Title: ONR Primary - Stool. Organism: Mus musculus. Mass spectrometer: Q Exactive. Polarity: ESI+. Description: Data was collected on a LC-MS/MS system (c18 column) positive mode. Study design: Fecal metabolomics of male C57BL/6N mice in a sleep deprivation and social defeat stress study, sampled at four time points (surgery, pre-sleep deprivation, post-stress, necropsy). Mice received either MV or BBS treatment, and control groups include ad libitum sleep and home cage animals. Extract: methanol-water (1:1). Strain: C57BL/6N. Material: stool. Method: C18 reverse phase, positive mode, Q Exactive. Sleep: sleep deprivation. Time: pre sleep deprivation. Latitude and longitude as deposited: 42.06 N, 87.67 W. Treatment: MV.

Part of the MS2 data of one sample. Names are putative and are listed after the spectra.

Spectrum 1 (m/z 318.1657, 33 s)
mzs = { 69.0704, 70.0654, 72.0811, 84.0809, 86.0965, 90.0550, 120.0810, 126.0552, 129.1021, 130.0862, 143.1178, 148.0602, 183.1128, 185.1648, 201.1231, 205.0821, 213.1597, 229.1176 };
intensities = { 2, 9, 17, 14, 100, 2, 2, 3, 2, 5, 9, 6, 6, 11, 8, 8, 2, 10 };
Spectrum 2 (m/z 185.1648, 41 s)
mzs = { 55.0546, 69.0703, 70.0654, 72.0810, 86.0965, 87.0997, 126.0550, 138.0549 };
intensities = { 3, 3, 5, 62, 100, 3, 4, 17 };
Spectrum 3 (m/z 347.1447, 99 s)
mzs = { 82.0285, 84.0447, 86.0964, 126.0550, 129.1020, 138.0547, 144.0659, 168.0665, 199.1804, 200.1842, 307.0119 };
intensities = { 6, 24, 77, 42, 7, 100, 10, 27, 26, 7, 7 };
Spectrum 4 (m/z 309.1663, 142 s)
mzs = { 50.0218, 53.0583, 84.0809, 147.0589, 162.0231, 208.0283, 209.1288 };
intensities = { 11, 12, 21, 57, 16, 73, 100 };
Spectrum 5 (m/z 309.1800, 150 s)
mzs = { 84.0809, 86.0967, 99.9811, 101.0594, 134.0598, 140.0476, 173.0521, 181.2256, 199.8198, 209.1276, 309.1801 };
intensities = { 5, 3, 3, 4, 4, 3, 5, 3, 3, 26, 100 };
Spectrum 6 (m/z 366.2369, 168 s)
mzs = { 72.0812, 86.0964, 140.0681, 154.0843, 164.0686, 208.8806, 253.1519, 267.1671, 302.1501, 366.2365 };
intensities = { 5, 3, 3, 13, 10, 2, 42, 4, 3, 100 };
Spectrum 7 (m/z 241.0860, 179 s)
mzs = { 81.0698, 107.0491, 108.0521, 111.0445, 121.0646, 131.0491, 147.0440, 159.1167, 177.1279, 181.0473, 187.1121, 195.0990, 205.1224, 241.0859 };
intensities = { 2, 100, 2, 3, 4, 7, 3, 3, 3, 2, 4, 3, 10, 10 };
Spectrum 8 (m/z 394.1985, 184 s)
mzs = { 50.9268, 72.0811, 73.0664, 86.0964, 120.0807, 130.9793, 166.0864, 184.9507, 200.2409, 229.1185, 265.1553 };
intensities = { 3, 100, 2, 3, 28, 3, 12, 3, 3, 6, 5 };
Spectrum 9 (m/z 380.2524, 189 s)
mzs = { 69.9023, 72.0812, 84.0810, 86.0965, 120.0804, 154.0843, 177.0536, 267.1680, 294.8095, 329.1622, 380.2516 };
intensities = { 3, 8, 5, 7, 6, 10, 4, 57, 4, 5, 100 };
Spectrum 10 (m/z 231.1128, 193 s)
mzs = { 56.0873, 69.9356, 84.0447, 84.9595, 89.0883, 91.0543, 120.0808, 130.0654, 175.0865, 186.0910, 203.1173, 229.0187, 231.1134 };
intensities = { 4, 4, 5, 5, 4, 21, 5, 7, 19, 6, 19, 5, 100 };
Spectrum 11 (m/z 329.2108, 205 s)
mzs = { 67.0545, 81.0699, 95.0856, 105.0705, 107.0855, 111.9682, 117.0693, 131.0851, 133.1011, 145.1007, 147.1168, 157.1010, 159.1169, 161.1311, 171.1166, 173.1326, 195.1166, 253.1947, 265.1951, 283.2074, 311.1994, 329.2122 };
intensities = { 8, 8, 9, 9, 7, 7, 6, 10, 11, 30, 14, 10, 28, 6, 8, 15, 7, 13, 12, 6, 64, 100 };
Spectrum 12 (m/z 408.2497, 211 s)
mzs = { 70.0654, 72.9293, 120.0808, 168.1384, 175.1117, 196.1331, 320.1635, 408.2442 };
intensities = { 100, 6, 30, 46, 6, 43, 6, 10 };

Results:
1 (318.1657): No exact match. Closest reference: Leu-Glu, CC(C)CC(N)C(=O)NC(CCC(=O)O)C(=O)O ([M+H]+ 261.1445), shifted by +57.0215 (+C2H3NO). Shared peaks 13, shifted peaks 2. That gives C13H23N3O6 ([M+H]+). Treat the relationship as a lead only.
Annotated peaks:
  69.0704: C5H9+
  70.0654: C4H8N+
  72.0811: C4H10N+
  84.0809: C5H10N+
  86.0965: C5H12N+
  129.1021: C6H13N2O+
  130.0862: C6H12NO2+
  143.1178: C7H15N2O+
  148.0602: C5H10NO4+
  205.0821: C7H13N2O5+
2 (185.1648): Ion formula C10H21N2O+; adduct and structure open. Class: Carboxylic acids and derivatives. Estimated probability 1.00.
Annotated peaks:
  70.0654: C4H8N+
  72.0810: C4H10N+
  86.0965: C5H12N+ (C5H9NO lost)
3 (347.1447): Ion formula C14H23N2O8+; adduct and structure open. Estimated probability 0.97.
Ranked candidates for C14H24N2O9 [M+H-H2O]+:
  (NAM)-A, CC(=O)NC1C(O)OC(CO)C(O)C1OC(C)C(=O)NC(C)C(=O)O (0.20)
  not listed (0.80)
Annotated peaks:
  82.0285: C4H4NO+
  84.0447: C4H6NO+
  86.0964: C5H12N+
  126.0550: C6H8NO2+
  129.1020: C6H13N2O+
  138.0547: C7H8NO2+
  144.0659: C6H10NO3+
4 (309.1663): Unassigned.
5 (309.1800): Ion formula C16H25N2O4+; adduct and structure open. Estimated probability 0.97.
Annotated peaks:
  84.0809: C5H10N+
  86.0967: C5H12N+
  101.0594: C5H9O2+
  134.0598: C8H8NO+
  140.0476: C7H8O3+•
  209.1276: C11H17N2O2+
  309.1801: C16H25N2O4+ precursor
6 (366.2369): C17H33N3NaO4+; most likely C17H33N3O4 as [M+Na]+. No structure assigned. Estimated probability 0.92.
Annotated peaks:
  72.0812: C4H10N+
  86.0964: C5H12N+
  140.0681: C5H11NNaO2+
  154.0843: C6H13NNaO2+
  164.0686: C7H11NNaO2+
  253.1519: C11H22N2NaO3+
  267.1671: C12H24N2NaO3+ (C5H9NO lost)
  366.2365: C17H33N3NaO4+ precursor
7 (241.0860): Ion formula C15H13O3+; adduct and structure open. Estimated probability 0.99.
Annotated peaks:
  107.0491: C7H7O+
  121.0646: C8H9O+
  131.0491: C9H7O+
  241.0859: C15H13O3+ precursor
8 (394.1985): C19H28N3O6+; most likely C19H27N3O6 as [M+H]+. No structure assigned.
Ranked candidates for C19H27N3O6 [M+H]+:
  CC(=O)NC(CO)C(=O)NC(C(=O)NC(Cc1ccccc1)C(=O)O)C(C)C (in silico) (0.13)
  Val-Glu-Phe, CC(C)C(N)C(=O)NC(CCC(=O)O)C(=O)NC(Cc1ccccc1)C(=O)O (0.03)
  not listed (0.84)
Annotated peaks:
  72.0811: C4H10N+
  120.0807: C8H10N+
  166.0864: C9H12NO2+
  229.1185: C10H17N2O4+
  265.1553: C14H21N2O3+
9 (380.2524): C18H35N3NaO4+; most likely C18H35N3O4 as [M+Na]+. No structure assigned. Estimated probability 0.95.
Ranked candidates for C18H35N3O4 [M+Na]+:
  Leu-Ile-Ile, CCC(C)C(NC(=O)C(NC(=O)C(N)CC(C)C)C(C)CC)C(=O)O (0.04)
  Leu-Leu-Ile, CCC(C)C(NC(=O)C(CC(C)C)NC(=O)C(N)CC(C)C)C(=O)O (0.04)
  Leu-leu-leu, CC(C)CC(N)C(=O)NC(CC(C)C)C(=O)NC(CC(C)C)C(=O)O (0.04)
  Ile-Leu-Ile, CCC(C)C(N)C(=O)NC(CC(C)C)C(=O)NC(C(=O)O)C(C)CC (0.03)
  not listed (0.85)
Annotated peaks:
  72.0812: C4H10N+
  84.0810: C5H10N+
  86.0965: C5H12N+
  120.0804: C8H10N+
  154.0843: C6H13NNaO2+
  177.0536: C10H9O3+
  267.1680: C12H24N2NaO3+
  380.2516: C18H35N3NaO4+ precursor
10 (231.1128): Ion formula C13H15N2O2+; adduct and structure open. Estimated probability 0.99.
Ranked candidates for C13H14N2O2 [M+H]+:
  O=C1NC2CCC(=O)N2C1Cc1ccccc1 (0.22)
  6-benzyl-4,7-diazaspiro[2.5]octane-5,8-dione, O=C1NC2(CC2)C(=O)NC1Cc1ccccc1 (0.08)
  3-benzyl-6-ethylidenepiperazine-2,5-dione, CC=C1NC(=O)C(Cc2ccccc2)NC1=O (in silico) (0.05)
  not listed (0.65)
Annotated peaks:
  84.0447: C4H6NO+
  91.0543: C7H7+
  120.0808: C8H10N+
  130.0654: C9H8N+
  175.0865: C10H11N2O+ (C3H4O lost)
  186.0910: C12H12NO+ (CH3NO lost)
  203.1173: C12H15N2O+ (CO lost)
  231.1134: C13H15N2O2+ precursor
11 (329.2108): Ion formula C21H29O3+; adduct and structure open.
Annotated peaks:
  67.0545: C5H7+
  81.0699: C6H9+
  95.0856: C7H11+
  105.0705: C8H9+
  107.0855: C8H11+
  117.0693: C9H9+
  131.0851: C10H11+
  133.1011: C10H13+
  145.1007: C11H13+
  147.1168: C11H15+
  157.1010: C12H13+
  159.1169: C12H15+
  171.1166: C13H15+
  173.1326: C13H17+
  195.1166: C15H15+
  253.1947: C19H25+ (C2H4O3 lost)
  265.1951: C20H25+ (CH2O2 + H2O lost)
  311.1994: C21H27O2+ (H2O lost)
  329.2122: C21H29O3+ precursor
12 (408.2497): C21H34N3O5+; most likely C21H33N3O5 as [M+H]+. No structure assigned. Estimated probability 0.96.
Ranked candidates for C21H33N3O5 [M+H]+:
  CC(C)CCC(=O)N1CCCC1C(=O)N1CCCC1C(=O)N1CCCC1C(=O)O (in silico) (0.20)
  not listed (0.80)
Annotated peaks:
  70.0654: C4H8N+
  120.0808: C8H10N+
  168.1384: C10H18NO+
  175.1117: C12H15O+
  196.1331: C11H18NO2+
  408.2442: C21H34N3O5+ precursor
